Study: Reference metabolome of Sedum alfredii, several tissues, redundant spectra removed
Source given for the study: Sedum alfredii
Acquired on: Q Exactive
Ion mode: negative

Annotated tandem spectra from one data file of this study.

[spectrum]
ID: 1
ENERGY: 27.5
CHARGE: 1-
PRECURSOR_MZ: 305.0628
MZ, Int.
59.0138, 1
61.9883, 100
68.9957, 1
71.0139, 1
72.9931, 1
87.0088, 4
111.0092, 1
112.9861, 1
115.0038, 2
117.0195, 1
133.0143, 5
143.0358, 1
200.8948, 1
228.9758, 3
Fragments: 133.0143 C4H5O5-, 87.0088 C3H3O3-. Ion formula probably C10H13N2O9-.

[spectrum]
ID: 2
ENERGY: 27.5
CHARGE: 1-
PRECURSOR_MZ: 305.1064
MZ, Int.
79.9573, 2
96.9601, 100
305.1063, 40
Likely formula C13H22O6S ([M-H]-, ion C13H21O6S-).

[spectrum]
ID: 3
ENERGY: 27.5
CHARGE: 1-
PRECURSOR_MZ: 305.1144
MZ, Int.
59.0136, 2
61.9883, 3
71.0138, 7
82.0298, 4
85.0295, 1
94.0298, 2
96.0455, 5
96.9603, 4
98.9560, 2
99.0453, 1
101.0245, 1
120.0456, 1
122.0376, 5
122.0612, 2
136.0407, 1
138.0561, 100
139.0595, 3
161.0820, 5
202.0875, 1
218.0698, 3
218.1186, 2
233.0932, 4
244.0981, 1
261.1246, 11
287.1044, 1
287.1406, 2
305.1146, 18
Fragment formulas: 261.1246 C14H17N2O3-, 161.0820 C7H13O4-, 138.0561 C7H8NO2-, 96.0455 C5H6NO-, 82.0298 C4H4NO-, 71.0138 C3H3O2-. Likely formula C15H18N2O5 ([M-H]-, ion C15H17N2O5-).

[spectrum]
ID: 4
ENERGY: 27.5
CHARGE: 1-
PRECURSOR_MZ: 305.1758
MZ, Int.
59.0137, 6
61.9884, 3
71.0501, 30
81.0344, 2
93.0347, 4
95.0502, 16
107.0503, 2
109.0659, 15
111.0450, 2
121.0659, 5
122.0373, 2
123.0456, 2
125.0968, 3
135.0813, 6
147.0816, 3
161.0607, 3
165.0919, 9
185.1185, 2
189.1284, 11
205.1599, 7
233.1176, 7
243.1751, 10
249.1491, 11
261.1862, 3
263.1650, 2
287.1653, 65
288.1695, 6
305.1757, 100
Fragments: 287.1653 C18H23O3-, 71.0501 C4H7O-. Likely formula C18H26O4 ([M-H]-, ion C18H25O4-).
Ranked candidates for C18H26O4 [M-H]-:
CCC(O)C=CC1C(=O)C=CC1CC=CCCCCC(=O)O 0.09
CCC(=O)C=CC1=C(CCCCCCCC(=O)O)C(=O)CC1 (in silico) 0.05
none of these 0.86

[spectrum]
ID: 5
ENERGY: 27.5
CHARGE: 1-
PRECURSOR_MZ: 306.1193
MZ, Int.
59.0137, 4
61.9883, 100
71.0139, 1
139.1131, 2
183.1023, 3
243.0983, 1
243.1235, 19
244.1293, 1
Composition C12H20NO8-; not identified further.

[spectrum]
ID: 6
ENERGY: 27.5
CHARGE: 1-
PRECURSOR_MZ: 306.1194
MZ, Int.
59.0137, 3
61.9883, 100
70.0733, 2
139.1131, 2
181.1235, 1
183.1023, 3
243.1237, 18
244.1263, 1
Composition C12H20NO8-; not identified further.

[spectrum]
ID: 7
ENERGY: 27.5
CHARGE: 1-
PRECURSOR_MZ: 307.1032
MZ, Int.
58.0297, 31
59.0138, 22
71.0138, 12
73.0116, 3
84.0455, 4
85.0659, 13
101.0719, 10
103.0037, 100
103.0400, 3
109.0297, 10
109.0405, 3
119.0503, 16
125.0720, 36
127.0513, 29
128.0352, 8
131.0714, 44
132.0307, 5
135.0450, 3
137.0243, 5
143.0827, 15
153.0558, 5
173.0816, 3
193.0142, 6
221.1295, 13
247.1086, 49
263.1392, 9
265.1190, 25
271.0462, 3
Main product ions: 131.0714 C6H11O3-, 119.0503 C8H7O-, 103.0037 C3H3O4-, 59.0138 C2H3O2-. Composition C12H19O9-; not identified further.

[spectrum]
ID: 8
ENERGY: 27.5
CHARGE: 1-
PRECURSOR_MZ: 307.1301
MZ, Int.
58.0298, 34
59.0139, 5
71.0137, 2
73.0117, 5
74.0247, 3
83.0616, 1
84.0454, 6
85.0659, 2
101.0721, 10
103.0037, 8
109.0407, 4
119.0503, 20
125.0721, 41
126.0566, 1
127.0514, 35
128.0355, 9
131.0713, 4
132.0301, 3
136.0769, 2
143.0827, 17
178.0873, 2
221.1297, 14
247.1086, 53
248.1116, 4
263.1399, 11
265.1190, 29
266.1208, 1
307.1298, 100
Peaks explained: 247.1086 C13H15N2O3-, 125.0721 C6H9N2O-. Composition C15H19N2O5-; not identified further.

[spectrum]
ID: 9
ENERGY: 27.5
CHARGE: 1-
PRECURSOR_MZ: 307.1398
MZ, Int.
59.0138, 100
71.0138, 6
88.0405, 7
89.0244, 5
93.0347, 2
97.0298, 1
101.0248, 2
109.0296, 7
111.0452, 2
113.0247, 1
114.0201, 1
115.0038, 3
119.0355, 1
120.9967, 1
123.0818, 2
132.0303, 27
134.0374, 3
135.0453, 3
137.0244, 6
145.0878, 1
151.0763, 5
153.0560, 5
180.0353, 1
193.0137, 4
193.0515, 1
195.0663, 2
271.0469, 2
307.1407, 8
Fragments: 137.0244 C7H5O3-, 109.0296 C6H5O2-, 71.0138 C3H3O2-, 59.0138 C2H3O2-. Composition C13H23O8-; not identified further.

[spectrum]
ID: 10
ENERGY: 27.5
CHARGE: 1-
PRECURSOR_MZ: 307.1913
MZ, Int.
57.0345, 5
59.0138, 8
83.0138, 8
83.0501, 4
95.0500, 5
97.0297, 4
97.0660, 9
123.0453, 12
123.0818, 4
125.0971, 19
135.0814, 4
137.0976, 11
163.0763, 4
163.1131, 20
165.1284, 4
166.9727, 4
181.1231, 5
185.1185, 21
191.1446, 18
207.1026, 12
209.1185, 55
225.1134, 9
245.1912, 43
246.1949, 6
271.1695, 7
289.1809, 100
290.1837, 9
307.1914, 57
Peaks explained: 289.1809 C18H25O3-, 245.1912 C17H25O-, 209.1185 C12H17O3-. Likely formula C18H28O4 ([M-H]-, ion C18H27O4-).

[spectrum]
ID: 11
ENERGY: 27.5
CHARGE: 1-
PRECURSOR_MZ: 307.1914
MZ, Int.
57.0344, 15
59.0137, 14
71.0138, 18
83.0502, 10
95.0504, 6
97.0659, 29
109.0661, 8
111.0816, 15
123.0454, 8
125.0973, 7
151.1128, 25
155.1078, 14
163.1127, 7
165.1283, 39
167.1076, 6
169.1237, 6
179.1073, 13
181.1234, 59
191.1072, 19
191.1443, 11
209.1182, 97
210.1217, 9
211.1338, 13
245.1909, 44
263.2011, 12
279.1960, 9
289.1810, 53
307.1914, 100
Fragment formulas: 289.1810 C18H25O3-, 209.1182 C12H17O3-, 181.1234 C11H17O2-. Likely formula C18H28O4 ([M-H]-, ion C18H27O4-).

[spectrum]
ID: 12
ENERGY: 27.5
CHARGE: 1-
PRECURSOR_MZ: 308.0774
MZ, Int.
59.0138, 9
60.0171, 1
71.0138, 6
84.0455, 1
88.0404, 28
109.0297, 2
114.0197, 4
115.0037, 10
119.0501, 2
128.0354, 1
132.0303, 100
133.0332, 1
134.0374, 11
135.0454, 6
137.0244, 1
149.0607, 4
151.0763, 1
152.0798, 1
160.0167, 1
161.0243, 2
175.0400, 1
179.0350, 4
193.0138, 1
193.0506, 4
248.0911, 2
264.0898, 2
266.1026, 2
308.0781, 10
Fragments: 132.0303 C4H6NO4-, 88.0404 C3H6NO2-. Likely formula C14H15NO7 ([M-H]-, ion C14H14NO7-). Likely class: Carboxylic acids and derivatives.
Ranked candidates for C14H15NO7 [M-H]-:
Feruloylaspartic acid, COc1cc(C=CC(=O)NC(CC(=O)O)C(=O)O)ccc1O 0.34
none of these 0.66

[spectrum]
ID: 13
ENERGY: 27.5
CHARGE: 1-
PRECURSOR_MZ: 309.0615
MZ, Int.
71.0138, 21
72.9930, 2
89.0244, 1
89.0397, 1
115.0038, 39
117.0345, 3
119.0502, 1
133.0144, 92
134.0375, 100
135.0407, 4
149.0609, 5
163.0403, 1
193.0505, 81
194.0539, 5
Neutral losses: C10H8O3 (a feruloyl unit) to 133.0144. feruloyl malate, C14H14O8, [M-H]-, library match (level 2). SMILES COc1cc(C=CC(=O)OC(CC(=O)O)C(=O)O)ccc1O. Compound class: Cinnamic acids and derivatives.

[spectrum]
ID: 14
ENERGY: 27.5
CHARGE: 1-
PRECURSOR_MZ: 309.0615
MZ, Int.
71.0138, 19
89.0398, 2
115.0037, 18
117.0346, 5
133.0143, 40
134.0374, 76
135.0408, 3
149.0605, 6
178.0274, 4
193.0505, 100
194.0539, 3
Fragments: 193.0505 C10H9O4-, 149.0605 C9H9O2-, 133.0143 C4H5O5-, 117.0346 C8H5O-, 115.0037 C4H3O4-, 71.0138 C3H3O2-. Neutral formula C14H14O8 ([M-H]-); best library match feruloyl malate, SMILES COc1cc(C=CC(=O)OC(CC(=O)O)C(=O)O)ccc1O. (Cinnamic acids and derivatives)

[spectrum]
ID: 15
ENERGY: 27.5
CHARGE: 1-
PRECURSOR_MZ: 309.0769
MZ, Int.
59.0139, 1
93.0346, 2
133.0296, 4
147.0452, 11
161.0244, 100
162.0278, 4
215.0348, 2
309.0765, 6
Fragment formulas: 161.0244 C9H5O3-, 147.0452 C9H7O2-. Likely formula C18H14O5 ([M-H]-, ion C18H13O5-).
Ranked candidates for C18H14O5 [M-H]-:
O=C(C=Cc1ccccc1)OC(=O)C=Cc1ccc(O)c(O)c1 0.10
none of these 0.90

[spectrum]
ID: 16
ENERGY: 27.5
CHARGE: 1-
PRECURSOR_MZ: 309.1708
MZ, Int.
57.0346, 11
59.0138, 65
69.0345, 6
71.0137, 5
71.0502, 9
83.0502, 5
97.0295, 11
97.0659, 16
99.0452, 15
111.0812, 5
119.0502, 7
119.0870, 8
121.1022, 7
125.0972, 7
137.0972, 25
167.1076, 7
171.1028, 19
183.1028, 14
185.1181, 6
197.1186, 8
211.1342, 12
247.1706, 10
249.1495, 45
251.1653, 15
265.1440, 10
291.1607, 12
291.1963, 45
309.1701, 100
Peaks explained: 251.1653 C15H23O3-, 249.1495 C15H21O3-, 171.1028 C9H15O3-, 137.0972 C9H13O-, 97.0659 C6H9O-, 59.0138 C2H3O2-. Composition C17H25O5-; not identified further.
Ranked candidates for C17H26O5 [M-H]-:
Botrydial, CC(=O)OC1CC(C)C(C=O)C2(O)C1C(C)(C)CC2(C)C=O 0.30
none of these 0.70

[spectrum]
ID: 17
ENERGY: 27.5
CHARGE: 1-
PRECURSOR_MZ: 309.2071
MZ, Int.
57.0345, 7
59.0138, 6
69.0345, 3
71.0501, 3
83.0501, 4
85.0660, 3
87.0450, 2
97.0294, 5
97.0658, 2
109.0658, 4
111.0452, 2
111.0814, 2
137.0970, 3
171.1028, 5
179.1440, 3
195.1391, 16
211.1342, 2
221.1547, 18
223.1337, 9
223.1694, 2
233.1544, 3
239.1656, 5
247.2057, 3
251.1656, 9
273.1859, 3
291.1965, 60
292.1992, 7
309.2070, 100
Assigned ions: 291.1965 C18H27O3-, 251.1656 C15H23O3-, 221.1547 C14H21O2-, 195.1391 C12H19O2-, 59.0138 C2H3O2-, 57.0345 C3H5O-. Composition C18H29O4-; not identified further.

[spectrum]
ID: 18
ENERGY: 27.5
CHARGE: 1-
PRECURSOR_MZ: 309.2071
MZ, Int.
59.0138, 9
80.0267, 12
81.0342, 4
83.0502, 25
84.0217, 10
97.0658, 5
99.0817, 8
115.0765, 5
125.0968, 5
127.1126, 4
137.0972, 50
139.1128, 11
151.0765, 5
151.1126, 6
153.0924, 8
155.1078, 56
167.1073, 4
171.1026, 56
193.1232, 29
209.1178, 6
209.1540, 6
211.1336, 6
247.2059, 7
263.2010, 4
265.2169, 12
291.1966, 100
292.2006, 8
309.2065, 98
Main product ions: 291.1966 C18H27O3-, 171.1026 C9H15O3-, 155.1078 C9H15O2-. Composition C18H29O4-; not identified further.

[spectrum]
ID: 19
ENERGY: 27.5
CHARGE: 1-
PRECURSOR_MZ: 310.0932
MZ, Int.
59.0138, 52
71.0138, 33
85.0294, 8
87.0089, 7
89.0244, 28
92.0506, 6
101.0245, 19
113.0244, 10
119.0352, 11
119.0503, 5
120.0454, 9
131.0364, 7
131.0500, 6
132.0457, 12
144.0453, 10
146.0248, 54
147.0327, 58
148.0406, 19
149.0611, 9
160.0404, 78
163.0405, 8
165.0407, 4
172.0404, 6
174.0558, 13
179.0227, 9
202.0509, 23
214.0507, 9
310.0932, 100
Main product ions: 160.0404 C9H6NO2-, 89.0244 C3H5O3-, 71.0138 C3H3O2-, 59.0138 C2H3O2-. Likely formula C14H17NO7 ([M-H]-, ion C14H16NO7-).

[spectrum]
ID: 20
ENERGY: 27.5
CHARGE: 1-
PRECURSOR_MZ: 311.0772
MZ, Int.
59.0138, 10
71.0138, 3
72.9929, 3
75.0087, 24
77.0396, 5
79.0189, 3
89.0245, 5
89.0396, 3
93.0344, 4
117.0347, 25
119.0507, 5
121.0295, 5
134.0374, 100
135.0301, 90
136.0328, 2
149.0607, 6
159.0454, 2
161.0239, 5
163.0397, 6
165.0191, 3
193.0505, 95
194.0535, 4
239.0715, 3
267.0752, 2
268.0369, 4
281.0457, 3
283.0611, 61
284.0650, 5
Fragments: 193.0505 C10H9O4-, 135.0301 C4H7O5-. Likely formula C14H16O8 ([M-H]-, ion C14H15O8-). Likely class: Cinnamic acids and derivatives.
Ranked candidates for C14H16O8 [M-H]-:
COc1cc(C=CC(=O)OC(C(=O)O)C(O)CO)ccc1O (in silico) 0.09
COc1cc(C=CC(=O)OC(CO)C(O)C(=O)O)ccc1O (in silico) 0.05
COc1cc(C=CC(=O)OCC(O)C(O)C(=O)O)ccc1O (in silico) 0.03
none of these 0.83

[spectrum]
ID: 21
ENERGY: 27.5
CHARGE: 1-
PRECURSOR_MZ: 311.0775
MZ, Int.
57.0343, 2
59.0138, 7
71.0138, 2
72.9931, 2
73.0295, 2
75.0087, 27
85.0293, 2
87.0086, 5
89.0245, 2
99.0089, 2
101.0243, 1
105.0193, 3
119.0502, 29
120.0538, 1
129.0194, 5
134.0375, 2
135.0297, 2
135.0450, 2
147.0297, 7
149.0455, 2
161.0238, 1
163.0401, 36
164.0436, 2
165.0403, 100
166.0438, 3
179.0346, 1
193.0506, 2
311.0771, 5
Fragment formulas: 165.0403 C5H9O6-, 163.0401 C9H7O3-, 119.0502 C8H7O-, 75.0087 C2H3O3-. Likely formula C14H16O8 ([M-H]-, ion C14H15O8-).

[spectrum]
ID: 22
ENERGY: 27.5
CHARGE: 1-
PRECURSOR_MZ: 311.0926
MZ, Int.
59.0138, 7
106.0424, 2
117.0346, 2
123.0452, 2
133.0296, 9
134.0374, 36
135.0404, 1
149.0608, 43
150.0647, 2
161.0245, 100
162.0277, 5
Composition C18H15O5-; not identified further.
